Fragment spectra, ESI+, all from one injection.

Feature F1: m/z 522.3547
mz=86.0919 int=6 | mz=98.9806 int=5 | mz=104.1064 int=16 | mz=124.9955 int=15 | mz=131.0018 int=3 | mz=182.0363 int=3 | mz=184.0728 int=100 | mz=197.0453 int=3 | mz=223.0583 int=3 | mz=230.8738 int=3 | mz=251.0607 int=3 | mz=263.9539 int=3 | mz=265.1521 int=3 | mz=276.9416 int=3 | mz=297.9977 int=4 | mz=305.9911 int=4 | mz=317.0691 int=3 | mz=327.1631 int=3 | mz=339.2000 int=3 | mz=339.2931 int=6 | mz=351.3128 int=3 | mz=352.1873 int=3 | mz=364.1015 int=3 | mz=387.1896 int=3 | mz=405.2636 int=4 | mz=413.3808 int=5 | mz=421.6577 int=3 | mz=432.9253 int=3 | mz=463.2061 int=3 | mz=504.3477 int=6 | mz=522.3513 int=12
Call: Fragment formulas: 184.0728 C5H15NO4P+, 104.1064 C5H14NO+. lysophosphatidylcholine; LPC 18:1; C26H52NO7P; [M+H]+. The chain is known only by its carbons and double bonds. Retention 402 s.

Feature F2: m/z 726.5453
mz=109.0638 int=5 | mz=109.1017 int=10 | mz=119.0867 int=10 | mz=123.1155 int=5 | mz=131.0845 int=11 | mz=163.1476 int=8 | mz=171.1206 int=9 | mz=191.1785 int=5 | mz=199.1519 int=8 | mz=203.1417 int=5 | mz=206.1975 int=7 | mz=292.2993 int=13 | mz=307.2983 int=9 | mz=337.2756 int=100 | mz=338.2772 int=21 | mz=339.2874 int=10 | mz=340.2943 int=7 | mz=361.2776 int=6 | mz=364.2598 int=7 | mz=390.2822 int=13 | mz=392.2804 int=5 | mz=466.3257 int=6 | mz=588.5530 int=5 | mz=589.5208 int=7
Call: Fragments: 307.2983 C21H39O+, 292.2993 C20H38N+, 163.1476 C12H19+, 109.1017 C8H13+. Likely formula C41H76NO7P ([M+H]+, ion C41H77NO7P+). Class: Glycerophospholipids. Retention 600 s.

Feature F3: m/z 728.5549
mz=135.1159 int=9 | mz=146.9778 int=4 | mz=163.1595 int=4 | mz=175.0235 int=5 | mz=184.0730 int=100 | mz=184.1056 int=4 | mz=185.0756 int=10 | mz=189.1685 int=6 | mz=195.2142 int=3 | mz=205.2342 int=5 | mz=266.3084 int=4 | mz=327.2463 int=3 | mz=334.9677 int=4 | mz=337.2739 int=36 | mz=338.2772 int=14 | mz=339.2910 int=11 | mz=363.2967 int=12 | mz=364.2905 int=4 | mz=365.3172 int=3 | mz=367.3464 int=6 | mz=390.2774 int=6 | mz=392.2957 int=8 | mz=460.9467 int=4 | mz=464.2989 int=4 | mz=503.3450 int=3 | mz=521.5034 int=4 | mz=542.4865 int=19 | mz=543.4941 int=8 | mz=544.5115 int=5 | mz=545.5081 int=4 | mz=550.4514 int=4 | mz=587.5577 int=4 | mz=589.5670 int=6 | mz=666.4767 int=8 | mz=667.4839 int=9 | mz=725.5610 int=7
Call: Main product ions: 337.2739 C21H37O3+, 184.0730 C5H15NO4P+. The ion is C41H79NO7P+. Class: Glycerophospholipids. Retention 525 s.

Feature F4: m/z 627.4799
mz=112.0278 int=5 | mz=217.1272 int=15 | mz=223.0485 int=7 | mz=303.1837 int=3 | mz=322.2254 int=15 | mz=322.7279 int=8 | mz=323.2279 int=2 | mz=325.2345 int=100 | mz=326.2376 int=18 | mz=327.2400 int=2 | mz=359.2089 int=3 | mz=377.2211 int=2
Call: The ion is C34H68NaO8+. Class: Glycerolipids. Retention 427 s.

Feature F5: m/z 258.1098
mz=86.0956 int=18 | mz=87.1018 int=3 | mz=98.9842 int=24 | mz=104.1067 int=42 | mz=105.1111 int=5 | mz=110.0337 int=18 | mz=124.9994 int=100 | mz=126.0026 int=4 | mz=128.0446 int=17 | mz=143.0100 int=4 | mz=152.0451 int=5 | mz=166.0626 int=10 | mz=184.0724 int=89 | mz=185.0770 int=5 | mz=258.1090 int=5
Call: The precursor loses C3H6O2 (methyl acetate or propionic acid) to 184.0724. Marker ions: 184.0724 phosphocholine head group, 104.1067 choline. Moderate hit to Glycero-3-phosphocholine, C[N+](C)(C)CCOP(=O)([O-])OCC(O)CO; C8H20NO6P as [M+H]+. The formula is firmer than the structure. Belongs to Glycerophospholipids. Retention 19 s.

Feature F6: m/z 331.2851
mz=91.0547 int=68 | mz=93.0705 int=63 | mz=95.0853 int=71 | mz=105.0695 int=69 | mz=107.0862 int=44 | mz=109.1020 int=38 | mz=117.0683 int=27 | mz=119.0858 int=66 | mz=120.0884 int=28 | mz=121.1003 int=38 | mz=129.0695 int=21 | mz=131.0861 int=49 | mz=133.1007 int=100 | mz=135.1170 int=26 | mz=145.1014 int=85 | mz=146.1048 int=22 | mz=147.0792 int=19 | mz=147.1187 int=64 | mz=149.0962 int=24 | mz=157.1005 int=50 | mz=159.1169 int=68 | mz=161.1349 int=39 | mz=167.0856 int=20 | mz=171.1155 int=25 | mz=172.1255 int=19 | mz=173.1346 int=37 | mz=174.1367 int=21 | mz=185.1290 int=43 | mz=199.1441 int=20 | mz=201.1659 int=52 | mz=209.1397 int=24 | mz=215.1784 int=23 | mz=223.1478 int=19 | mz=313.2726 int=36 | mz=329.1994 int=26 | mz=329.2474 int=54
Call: Fragment formulas: 159.1169 C12H15+, 145.1014 C11H13+, 133.1007 C10H13+, 105.0695 C8H9+, 95.0853 C7H11+, 91.0547 C7H7+. Likely formula C19H38O4 ([M+H]+, ion C19H39O4+). Retention 478 s.

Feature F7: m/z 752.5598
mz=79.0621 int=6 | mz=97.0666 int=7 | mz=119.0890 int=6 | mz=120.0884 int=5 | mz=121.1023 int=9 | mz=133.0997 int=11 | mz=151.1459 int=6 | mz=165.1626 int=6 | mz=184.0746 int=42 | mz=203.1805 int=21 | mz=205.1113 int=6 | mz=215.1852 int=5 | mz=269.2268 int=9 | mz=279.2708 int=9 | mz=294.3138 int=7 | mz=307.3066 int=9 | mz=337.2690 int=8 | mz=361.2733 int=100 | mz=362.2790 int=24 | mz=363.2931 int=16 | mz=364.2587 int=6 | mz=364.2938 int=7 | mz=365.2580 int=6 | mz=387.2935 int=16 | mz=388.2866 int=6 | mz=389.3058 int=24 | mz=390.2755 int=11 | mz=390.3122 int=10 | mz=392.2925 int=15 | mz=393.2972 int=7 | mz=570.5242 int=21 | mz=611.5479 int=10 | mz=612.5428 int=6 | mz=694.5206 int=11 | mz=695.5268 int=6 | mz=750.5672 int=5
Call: Peaks explained: 694.5206 C40H73NO6P+, 570.5242 C38H68NO2+, 392.2925 C20H43NO4P+, 389.3058 C25H41O3+, 361.2733 C23H37O3+, 203.1805 C15H23+. The ion is C43H79NO7P+. Retention 560 s.

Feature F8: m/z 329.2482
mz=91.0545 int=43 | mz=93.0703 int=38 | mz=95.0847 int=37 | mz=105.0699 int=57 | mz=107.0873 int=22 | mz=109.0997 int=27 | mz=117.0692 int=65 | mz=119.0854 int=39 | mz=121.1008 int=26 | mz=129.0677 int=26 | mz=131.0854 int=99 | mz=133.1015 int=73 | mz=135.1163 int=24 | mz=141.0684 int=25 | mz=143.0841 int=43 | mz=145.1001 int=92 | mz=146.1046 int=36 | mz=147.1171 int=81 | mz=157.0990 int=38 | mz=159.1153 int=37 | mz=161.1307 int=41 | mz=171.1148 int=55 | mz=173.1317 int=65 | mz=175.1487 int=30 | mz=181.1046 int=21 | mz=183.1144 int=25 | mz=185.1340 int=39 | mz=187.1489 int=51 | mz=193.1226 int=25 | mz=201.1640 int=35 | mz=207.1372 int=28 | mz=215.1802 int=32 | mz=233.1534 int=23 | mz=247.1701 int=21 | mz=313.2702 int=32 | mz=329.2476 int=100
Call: Fragments: 173.1317 C13H17+, 147.1171 C11H15+, 133.1015 C10H13+, 131.0854 C10H11+. The ion is C22H33O2+. Retention 477 s.

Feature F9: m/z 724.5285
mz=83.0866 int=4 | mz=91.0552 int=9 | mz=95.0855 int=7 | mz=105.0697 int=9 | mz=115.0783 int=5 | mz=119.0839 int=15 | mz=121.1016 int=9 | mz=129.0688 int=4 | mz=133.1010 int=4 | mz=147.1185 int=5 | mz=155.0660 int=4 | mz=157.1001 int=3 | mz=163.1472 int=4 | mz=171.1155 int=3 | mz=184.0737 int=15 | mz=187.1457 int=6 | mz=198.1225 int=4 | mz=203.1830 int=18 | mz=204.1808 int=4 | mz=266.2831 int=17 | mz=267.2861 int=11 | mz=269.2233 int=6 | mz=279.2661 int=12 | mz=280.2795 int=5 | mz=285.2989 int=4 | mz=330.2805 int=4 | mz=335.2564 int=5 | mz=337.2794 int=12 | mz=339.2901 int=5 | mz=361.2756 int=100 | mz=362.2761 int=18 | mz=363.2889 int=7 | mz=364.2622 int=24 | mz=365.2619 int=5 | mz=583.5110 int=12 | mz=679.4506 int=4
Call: Assigned ions: 583.5110 C39H67O3+, 266.2831 C18H36N+, 184.0737 C5H15NO4P+, 121.1016 C9H13+, 105.0697 C8H9+, 91.0552 C7H7+. The ion is C41H75NO7P+. Retention 557 s.

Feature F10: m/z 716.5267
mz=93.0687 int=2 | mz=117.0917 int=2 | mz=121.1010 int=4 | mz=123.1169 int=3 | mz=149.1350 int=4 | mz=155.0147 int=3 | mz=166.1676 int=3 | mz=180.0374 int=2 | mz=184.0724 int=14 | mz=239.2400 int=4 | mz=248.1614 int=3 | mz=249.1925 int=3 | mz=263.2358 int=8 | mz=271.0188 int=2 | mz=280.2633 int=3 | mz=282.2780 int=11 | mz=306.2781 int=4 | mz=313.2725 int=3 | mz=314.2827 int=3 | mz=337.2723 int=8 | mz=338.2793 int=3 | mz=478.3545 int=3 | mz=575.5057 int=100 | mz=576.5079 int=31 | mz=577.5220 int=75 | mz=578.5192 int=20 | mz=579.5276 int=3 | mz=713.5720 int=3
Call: Assigned ions: 577.5220 C37H69O4+, 575.5057 C37H67O4+, 184.0724 C5H15NO4P+. The ion is C39H75NO8P+. Class: Glycerophospholipids. Retention 549 s.

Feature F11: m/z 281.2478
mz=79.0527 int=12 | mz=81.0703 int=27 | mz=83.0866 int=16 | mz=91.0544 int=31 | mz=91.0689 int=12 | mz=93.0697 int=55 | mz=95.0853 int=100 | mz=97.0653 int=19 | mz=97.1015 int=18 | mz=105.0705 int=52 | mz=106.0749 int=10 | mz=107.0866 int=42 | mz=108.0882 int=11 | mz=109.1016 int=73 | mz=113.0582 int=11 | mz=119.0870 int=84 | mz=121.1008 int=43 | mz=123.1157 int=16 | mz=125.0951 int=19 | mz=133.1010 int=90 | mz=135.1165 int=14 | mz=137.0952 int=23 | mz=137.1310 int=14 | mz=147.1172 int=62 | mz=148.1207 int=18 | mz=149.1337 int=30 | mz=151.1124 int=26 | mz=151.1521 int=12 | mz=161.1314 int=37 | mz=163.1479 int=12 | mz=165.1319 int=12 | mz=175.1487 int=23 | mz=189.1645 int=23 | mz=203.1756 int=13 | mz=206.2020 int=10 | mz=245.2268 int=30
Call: Assigned ions: 147.1172 C11H15+, 133.1010 C10H13+, 109.1016 C8H13+, 105.0705 C8H9+, 95.0853 C7H11+, 93.0697 C7H9+. The ion is C18H33O2+. Retention 485 s.

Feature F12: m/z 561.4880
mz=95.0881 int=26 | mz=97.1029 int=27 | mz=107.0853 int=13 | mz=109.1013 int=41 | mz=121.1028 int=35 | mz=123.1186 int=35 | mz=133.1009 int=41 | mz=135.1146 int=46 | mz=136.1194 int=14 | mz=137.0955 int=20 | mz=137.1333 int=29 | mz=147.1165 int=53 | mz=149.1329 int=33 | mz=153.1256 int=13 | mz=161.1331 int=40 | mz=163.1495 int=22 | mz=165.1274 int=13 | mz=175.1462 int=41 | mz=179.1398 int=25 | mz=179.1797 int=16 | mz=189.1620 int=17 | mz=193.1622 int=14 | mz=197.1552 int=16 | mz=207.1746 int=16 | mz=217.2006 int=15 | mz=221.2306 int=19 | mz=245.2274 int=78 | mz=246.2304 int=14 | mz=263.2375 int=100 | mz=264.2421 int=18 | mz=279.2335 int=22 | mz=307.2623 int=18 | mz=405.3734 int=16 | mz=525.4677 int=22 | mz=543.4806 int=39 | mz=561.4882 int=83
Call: Fragments: 263.2375 C18H31O+, 245.2274 C18H29+, 147.1165 C11H15+. The ion is C36H65O4+. Class: Fatty Acyls. Retention 486 s.

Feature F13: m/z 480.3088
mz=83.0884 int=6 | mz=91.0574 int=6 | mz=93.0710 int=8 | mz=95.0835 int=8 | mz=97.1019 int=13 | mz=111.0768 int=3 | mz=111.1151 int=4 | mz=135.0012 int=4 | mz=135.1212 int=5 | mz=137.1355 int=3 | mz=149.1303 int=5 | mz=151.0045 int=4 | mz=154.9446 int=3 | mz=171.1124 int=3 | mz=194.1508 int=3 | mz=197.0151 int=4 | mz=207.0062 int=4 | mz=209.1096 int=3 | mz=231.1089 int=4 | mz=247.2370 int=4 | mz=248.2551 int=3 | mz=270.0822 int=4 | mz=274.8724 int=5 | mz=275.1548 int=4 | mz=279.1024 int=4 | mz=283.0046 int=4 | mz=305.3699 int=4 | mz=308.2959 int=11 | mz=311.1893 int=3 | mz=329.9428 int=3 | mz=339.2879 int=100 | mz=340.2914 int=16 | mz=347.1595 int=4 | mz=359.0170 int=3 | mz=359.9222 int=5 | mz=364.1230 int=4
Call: Fragments: 339.2879 C21H39O3+, 308.2959 C20H38NO+, 207.0062 C6H8O6P+, 97.1019 C7H13+. [M+H]+ of LPE 18:1, C23H46NO7P (rule-based lipid annotation). Retention 394 s.

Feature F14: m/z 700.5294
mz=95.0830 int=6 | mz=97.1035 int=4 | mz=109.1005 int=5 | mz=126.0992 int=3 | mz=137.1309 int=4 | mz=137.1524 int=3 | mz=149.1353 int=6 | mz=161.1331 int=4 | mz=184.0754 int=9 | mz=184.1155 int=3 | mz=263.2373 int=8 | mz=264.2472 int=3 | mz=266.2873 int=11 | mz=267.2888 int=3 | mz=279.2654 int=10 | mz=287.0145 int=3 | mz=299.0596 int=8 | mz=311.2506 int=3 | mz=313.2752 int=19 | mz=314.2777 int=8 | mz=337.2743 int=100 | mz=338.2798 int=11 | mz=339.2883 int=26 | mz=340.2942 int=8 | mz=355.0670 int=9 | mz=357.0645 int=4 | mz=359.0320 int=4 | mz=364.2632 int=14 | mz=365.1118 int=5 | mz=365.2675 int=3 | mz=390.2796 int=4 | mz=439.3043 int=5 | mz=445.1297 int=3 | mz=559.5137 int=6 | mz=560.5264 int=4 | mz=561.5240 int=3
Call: Main product ions: 364.2632 C25H34NO+, 339.2883 C21H39O3+, 337.2743 C21H37O3+, 313.2752 C19H37O3+, 263.2373 C18H31O+, 184.0754 C12H10NO+. The ion is C39H75NO7P+. Class: Glycerophospholipids. Retention 587 s.

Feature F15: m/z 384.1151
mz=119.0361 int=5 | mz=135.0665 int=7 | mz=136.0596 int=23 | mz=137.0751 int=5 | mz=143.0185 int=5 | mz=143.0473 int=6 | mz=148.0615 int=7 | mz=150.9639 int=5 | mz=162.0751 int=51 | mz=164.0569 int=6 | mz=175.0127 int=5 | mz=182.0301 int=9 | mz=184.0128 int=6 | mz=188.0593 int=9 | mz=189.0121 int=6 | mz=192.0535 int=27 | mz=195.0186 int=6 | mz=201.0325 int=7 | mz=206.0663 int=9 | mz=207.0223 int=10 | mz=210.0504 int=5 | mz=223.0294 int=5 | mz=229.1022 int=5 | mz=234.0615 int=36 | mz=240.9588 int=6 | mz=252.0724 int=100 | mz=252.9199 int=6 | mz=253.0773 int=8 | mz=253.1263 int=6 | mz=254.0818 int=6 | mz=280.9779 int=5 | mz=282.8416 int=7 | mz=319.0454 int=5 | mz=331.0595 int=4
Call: Peaks explained: 148.0615 C6H6N5+, 136.0596 C4H10NO4+, 135.0665 C6H7N4+, 119.0361 C5H3N4+. [M+H]+ of C14H17N5O8. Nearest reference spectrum S-N6-succinyladenosine, O=C(O)CC(Nc1ncnc2c1ncn2C1OC(CO)C(O)C1O)C(=O)O; the fit is partial, so an isomer is as likely. Class: Purine nucleosides. Retention 38 s.

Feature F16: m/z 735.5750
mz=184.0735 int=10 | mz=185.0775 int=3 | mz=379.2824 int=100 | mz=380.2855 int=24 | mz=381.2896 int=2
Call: The ion is C42H80NaO8+. Class: Glycerolipids. Retention 489 s.

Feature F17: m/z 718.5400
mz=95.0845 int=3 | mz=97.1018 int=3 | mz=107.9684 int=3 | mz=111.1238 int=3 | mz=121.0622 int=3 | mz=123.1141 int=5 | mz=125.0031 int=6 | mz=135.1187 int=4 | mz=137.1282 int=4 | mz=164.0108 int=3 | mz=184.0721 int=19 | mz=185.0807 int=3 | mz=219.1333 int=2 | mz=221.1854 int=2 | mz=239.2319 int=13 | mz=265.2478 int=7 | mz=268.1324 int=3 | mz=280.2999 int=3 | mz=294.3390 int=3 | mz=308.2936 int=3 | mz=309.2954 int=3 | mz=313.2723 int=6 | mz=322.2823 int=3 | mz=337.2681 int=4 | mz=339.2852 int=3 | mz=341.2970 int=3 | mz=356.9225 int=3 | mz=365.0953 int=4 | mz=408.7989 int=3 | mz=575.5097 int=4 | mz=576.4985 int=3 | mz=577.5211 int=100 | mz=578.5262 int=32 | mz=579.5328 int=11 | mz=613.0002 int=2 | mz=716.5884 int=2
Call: Main product ions: 579.5328 C37H71O4+, 577.5211 C37H69O4+, 313.2723 C19H37O3+. The ion is C39H77NO8P+. Class: Glycerophospholipids. Retention 528 s.

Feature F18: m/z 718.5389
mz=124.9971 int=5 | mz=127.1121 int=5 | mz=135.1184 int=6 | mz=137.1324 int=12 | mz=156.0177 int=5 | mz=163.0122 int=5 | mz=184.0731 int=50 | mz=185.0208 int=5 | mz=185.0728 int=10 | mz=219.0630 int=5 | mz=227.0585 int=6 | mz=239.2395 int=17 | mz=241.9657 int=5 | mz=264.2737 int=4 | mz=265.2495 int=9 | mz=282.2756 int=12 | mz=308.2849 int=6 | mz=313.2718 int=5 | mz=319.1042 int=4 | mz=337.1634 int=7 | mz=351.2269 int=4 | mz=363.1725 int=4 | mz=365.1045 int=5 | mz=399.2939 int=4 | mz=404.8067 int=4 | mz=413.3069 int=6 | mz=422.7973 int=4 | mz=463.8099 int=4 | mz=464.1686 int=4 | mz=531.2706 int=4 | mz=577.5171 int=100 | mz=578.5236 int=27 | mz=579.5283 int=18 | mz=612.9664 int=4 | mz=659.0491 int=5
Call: Peaks explained: 577.5171 C37H69O4+, 219.0630 C5H16O7P+, 185.0208 C4H10O6P+, 184.0731 C5H15NO4P+, 137.1324 C10H17+, 127.1121 C8H15O+. The ion is C39H77NO8P+. Class: Glycerophospholipids. Retention 500 s.

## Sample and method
Species: Homo sapiens
MS platform: maXis
Material: breast milk
Extract: methanol-water (4:1)
Clinical group: healthy
Method: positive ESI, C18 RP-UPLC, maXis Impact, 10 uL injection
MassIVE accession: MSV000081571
